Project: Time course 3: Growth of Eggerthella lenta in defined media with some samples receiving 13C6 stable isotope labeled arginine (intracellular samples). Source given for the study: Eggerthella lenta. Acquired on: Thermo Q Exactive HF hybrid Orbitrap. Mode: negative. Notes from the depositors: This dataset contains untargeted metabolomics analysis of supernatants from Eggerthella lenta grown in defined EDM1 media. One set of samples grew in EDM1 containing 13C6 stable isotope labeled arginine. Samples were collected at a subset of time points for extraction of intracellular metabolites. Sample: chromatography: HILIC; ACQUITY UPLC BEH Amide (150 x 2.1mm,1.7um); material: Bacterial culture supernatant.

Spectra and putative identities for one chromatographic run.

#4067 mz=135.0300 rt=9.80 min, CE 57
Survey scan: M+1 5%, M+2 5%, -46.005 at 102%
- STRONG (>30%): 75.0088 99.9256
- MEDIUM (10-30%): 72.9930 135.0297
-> Ion formula C4H7O5-; adduct and structure open. (p = 1.00).
Assigned peaks: 72.9930: C2HO3- | 75.0088: C2H3O3- | 135.0297: C4H7O5- precursor

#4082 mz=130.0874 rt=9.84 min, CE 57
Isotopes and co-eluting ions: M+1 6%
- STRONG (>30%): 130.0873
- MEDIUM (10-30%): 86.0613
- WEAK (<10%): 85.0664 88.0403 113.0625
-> Ion formula C6H12NO2-; adduct and structure open. Class: Carboxylic acids and derivatives. (p = 1.00).
Assigned peaks: 85.0664: C5H9O- | 86.0613: C4H8NO- | 88.0403: C3H6NO2- | 130.0873: C6H12NO2- precursor

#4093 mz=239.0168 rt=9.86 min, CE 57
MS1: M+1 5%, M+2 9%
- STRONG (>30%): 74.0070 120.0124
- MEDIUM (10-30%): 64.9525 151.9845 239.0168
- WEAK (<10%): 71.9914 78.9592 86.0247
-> Level 2: Cystine | C6H12N2O4S2 | [M-H]- | NC(CSSCC(N)C(=O)O)C(=O)O. Belongs to Organic acids and derivatives > Carboxylic acids and derivatives.
Assigned peaks: 64.9525: HS2- | 71.9914: C2H2NS- | 74.0070: C2H4NS- | 86.0247: C3H4NO2- | 120.0124: C3H6NO2S- | 151.9845: C3H6NO2S2- | 239.0168: C6H11N2O4S2- precursor

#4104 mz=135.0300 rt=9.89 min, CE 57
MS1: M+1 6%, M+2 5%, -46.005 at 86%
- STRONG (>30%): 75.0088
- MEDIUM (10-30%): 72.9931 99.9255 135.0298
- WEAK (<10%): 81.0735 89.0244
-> Ion formula C4H7O5-; adduct and structure open. Class: Organooxygen compounds. (p = 0.99).
Assigned peaks: 72.9931: C2HO3- | 75.0088: C2H3O3- | 89.0244: C3H5O3- | 135.0298: C4H7O5- precursor

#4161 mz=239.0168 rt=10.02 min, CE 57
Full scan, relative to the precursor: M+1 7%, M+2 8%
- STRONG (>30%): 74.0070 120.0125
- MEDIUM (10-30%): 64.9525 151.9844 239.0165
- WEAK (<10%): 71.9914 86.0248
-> Neutral formula C6H12N2O4S2 ([M-H]-); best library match Cystine, SMILES NC(CSSCC(N)C(=O)O)C(=O)O.
Assigned peaks: 64.9525: HS2- | 71.9914: C2H2NS- | 74.0070: C2H4NS- | 86.0248: C3H4NO2- | 120.0125: C3H6NO2S- | 151.9844: C3H6NO2S2- | 239.0165: C6H11N2O4S2- precursor

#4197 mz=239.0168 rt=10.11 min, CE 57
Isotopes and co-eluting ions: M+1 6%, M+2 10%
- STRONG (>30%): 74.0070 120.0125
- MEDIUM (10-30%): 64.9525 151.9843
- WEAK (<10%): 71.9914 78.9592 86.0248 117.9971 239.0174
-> Cystine, C6H12N2O4S2, [M-H]-, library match (level 2). SMILES NC(CSSCC(N)C(=O)O)C(=O)O. (Organic acids and derivatives > Carboxylic acids and derivatives).
Assigned peaks: 64.9525: HS2- | 71.9914: C2H2NS- | 74.0070: C2H4NS- | 86.0248: C3H4NO2- | 117.9971: C3H4NO2S- | 120.0125: C3H6NO2S- | 151.9843: C3H6NO2S2- | 239.0174: C6H11N2O4S2- precursor

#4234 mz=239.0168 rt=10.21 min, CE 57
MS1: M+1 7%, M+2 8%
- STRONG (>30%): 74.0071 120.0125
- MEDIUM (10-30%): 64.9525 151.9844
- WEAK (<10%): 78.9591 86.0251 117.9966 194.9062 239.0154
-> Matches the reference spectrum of Cystine. Formula C6H12N2O4S2, ion [M-H]-, structure NC(CSSCC(N)C(=O)O)C(=O)O.
Assigned peaks: 64.9525: HS2- | 74.0071: C2H4NS- | 86.0251: C3H4NO2- | 117.9966: C3H4NO2S- | 120.0125: C3H6NO2S- | 151.9844: C3H6NO2S2- | 239.0154: C6H11N2O4S2- precursor

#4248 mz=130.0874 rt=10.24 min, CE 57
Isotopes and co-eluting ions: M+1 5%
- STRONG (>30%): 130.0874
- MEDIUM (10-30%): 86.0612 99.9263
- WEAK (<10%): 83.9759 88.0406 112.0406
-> Ion formula C6H12NO2-; adduct and structure open. Class: Carboxylic acids and derivatives. (p = 0.98).
Assigned peaks: 86.0612: C4H8NO- | 88.0406: C3H6NO2- | 130.0874: C6H12NO2- precursor

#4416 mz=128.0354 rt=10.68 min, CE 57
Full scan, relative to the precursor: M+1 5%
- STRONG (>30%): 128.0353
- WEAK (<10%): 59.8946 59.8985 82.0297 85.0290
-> Ion formula C5H6NO3-; adduct and structure open. (p = 1.00).
Assigned peaks: 82.0297: C4H4NO- | 85.0290: C4H5O2- | 128.0353: C5H6NO3- precursor
